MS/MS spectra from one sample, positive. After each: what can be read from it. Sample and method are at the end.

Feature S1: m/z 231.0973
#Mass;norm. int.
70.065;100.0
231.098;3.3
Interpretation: Ion formula C9H15N2O5+; adduct and structure open. Likely class: Carboxylic acids and derivatives. Retention 634 s. Energy setting: 50.
Assigned peaks: 70.065 = C4H8N+ | 231.098 = C9H15N2O5+ precursor

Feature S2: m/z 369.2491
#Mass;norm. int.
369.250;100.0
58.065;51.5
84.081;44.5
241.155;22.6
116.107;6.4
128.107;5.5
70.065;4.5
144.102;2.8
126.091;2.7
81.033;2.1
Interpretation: Ion formula probably C18H33N4O4+. Retention 704 s. Energy setting: 50.
Assigned peaks: 58.065 = C3H8N+ | 70.065 = C4H8N+ | 81.033 = C5H5O+ | 84.081 = C5H10N+ | 116.107 = C6H14NO+ | 126.091 = C7H12NO+ | 128.107 = C7H14NO+ | 144.102 = C7H14NO2+ | 241.155 = C12H21N2O3+ | 369.250 = C18H33N4O4+ precursor

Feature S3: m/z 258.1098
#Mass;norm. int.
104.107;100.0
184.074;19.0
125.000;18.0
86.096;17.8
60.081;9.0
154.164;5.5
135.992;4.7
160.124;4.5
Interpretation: [M]+ of Glycero-3-phosphocholine (C8H21NO6P); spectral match. C[N+](C)(C)CCOP(=O)(O)OCC(O)CO. Compound class: Lipids and lipid-like molecules / Glycerophospholipids. Retention 585 s. Energy setting: 50.
Assigned peaks: 60.081 = C3H10N+ | 86.096 = C5H12N+ | 104.107 = C5H14NO+ | 125.000 = C2H6O4P+ | 184.074 = C5H15NO4P+ (loss of C3H6O2)

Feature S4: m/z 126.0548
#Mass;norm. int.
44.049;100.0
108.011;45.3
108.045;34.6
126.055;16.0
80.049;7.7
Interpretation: Ion formula C6H8NO2+; adduct and structure open. Retention 549 s. Energy setting: 50.
Assigned peaks: 44.049 = C2H6N+ (loss of C4H2O2) | 80.049 = C5H6N+ (loss of CH2O2) | 108.045 = C6H6NO+ (loss of H2O) | 126.055 = C6H8NO2+ precursor
Possible structures for C6H7NO2 [M+H]+ (probability): 4-Aminocatechol, Nc1ccc(O)c(O)c1 0.08 | 3-Hydroxypyridine-2-methanol, OCc1ncccc1O 0.04 | not listed 0.88

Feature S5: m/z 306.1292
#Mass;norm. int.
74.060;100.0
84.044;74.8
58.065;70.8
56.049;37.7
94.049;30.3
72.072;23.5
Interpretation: Likely formula C11H19N3O7 ([M+H]+, ion C11H20N3O7+). Retention 740 s. Energy setting: 50.
Assigned peaks: 56.049 = C3H6N+ | 58.065 = C3H8N+ | 74.060 = C3H8NO+ | 84.044 = C4H6NO+ | 94.049 = C2H8NO3+

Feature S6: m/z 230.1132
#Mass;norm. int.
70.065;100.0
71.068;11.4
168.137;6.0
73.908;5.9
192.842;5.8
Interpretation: Ion formula C9H16N3O4+; adduct and structure open. Likely class: Carboxylic acids and derivatives. Retention 638 s. Energy setting: 50.
Assigned peaks: 70.065 = C4H8N+
Possible structures for C9H15N3O4 [M+H]+ (probability): Pro-Gly-Gly, O=C(O)CNC(=O)CNC(=O)C1CCCN1 0.16 | not listed 0.84

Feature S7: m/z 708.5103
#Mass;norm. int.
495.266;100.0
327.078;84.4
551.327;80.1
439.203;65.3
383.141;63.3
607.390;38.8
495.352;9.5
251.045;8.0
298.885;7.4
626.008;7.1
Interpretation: No annotation. Retention 1131 s. Energy setting: 50.

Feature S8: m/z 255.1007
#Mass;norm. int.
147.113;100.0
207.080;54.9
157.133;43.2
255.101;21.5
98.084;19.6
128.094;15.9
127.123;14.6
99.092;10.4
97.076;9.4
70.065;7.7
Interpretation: Ion formula probably C8H19N2O5S+. Retention 626 s. Energy setting: 50.
Assigned peaks: 70.065 = C4H8N+ | 97.076 = C5H9N2+ | 99.092 = C5H11N2+ | 127.123 = C7H15N2+ | 147.113 = C6H15N2O2+ | 157.133 = C8H17N2O+ (loss of H2O4S) | 207.080 = C7H15N2O3S+ (loss of CH4O2) | 255.101 = C8H19N2O5S+ precursor
Possible structures for C8H18N2O5S [M+H]+ (probability): O=S(=O)(O)CC[N+]1([O-])CCN(CCO)CC1 (in silico) 0.16 | not listed 0.84

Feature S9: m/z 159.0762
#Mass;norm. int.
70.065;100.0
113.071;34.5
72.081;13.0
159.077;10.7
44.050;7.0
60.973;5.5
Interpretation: Ion formula C6H11N2O3+; adduct and structure open. Retention 648 s. Energy setting: 50.
Assigned peaks: 44.050 = C2H6N+ | 70.065 = C4H8N+ (loss of C2H3NO3) | 72.081 = C4H10N+ (loss of C2HNO3) | 113.071 = C5H9N2O+ (loss of CH2O2) | 159.077 = C6H11N2O3+ precursor

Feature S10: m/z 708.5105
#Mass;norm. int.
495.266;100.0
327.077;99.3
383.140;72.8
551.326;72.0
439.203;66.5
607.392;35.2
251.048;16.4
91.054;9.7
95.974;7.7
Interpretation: No confident match or formula. Retention 1177 s. Energy setting: 50.

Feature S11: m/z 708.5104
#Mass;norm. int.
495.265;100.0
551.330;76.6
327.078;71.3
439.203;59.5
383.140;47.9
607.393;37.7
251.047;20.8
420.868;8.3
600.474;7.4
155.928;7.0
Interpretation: Unknown. Retention 1145 s. Energy setting: 50.

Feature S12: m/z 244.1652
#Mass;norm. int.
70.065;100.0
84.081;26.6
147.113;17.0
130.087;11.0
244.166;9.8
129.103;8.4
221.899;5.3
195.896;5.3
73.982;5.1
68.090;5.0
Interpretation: Likely formula C11H21N3O3 ([M+H]+, ion C11H22N3O3+). Likely class: Carboxylic acids and derivatives. Retention 774 s. Energy setting: 50.
Assigned peaks: 70.065 = C4H8N+ | 84.081 = C5H10N+ | 129.103 = C6H13N2O+ | 130.087 = C6H12NO2+ | 147.113 = C6H15N2O2+ (loss of C5H7NO) | 244.166 = C11H22N3O3+ precursor
Possible structures for C11H21N3O3 [M+H]+ (probability): Lysylproline, NCCCCC(N)C(=O)N1CCCC1C(=O)O 0.16 | prolyllysine, NCCCCC(NC(=O)C1CCCN1)C(=O)O 0.14 | not listed 0.70

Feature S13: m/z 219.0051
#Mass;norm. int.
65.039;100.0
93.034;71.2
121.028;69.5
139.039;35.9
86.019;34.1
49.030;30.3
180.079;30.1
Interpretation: Ion formula C7H8O6P+; adduct and structure open. Retention 822 s. Energy setting: 50.
Assigned peaks: 65.039 = C5H5+ | 93.034 = C6H5O+ | 121.028 = C7H5O2+ (loss of H3PO4) | 139.039 = C7H7O3+ (loss of HPO3)

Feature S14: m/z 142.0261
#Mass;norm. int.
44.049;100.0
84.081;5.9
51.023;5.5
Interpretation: Ion formula C2H9NO4P+; adduct and structure open. Retention 791 s. Energy setting: 50.
Assigned peaks: 44.049 = C2H6N+ (loss of H3PO4)
Possible structures for C2H8NO4P [M+H]+ (probability): Ethanolamine phosphate, NCCOP(=O)(O)O 0.37 | not listed 0.63

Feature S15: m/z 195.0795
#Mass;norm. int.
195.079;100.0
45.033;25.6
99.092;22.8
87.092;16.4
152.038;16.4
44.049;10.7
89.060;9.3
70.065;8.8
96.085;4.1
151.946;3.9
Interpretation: Ion formula C6H15N2O3S+; adduct and structure open. Likely class: Diazinanes. Retention 644 s. Energy setting: 50.
Assigned peaks: 44.049 = C2H6N+ | 45.033 = C2H5O+ | 70.065 = C4H8N+ | 87.092 = C4H11N2+ | 89.060 = C4H9O2+ | 99.092 = C5H11N2+ (loss of CH4O3S) | 152.038 = C4H10NO3S+ (loss of C2H5N) | 195.079 = C6H15N2O3S+ precursor

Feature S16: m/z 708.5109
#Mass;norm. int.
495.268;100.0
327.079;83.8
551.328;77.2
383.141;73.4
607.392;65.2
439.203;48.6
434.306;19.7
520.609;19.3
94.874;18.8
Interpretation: No annotation. Retention 1052 s. Energy setting: 50.

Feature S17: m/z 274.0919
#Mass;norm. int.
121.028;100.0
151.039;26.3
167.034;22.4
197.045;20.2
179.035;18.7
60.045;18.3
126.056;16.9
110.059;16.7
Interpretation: [M+H-2H2O]+ of N-acetylneuraminate (C11H19NO9); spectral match. CC(=O)NC1C(O)CC(O)(C(=O)O)OC1C(O)C(O)CO The spectrum does not separate it from Aceneuramic acid (CC(=O)NC(C(O)CC(=O)C(=O)O)C(O)C(O)C(O)CO). Belongs to Organic oxygen compounds / Organooxygen compounds. Retention 646 s. Energy setting: 50.
Assigned peaks: 121.028 = C7H5O2+ | 151.039 = C8H7O3+ | 167.034 = C8H7O4+ | 197.045 = C9H9O5+ (loss of C2H7NO2)

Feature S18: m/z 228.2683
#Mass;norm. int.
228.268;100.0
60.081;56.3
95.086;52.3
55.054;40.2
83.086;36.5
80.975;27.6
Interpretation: Ion formula C15H34N+; adduct and structure open. Retention 1177 s. Energy setting: 50.
Assigned peaks: 55.054 = C4H7+ | 60.081 = C3H10N+ | 83.086 = C6H11+ | 228.268 = C15H34N+ precursor

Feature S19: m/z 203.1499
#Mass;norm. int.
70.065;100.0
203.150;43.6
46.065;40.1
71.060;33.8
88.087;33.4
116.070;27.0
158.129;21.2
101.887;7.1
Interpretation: Likely formula C8H18N4O2 ([M+H]+, ion C8H19N4O2+). Likely class: Carboxylic acids and derivatives. Retention 656 s. Energy setting: 50.
Assigned peaks: 46.065 = C2H8N+ | 70.065 = C4H8N+ | 71.060 = C3H7N2+ | 88.087 = C3H10N3+ | 116.070 = C5H10NO2+ (loss of C3H9N3) | 158.129 = C7H16N3O+ (loss of CH3NO) | 203.150 = C8H19N4O2+ precursor

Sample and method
Instrument: Thermo Orbitrap Exploris 240
Sample: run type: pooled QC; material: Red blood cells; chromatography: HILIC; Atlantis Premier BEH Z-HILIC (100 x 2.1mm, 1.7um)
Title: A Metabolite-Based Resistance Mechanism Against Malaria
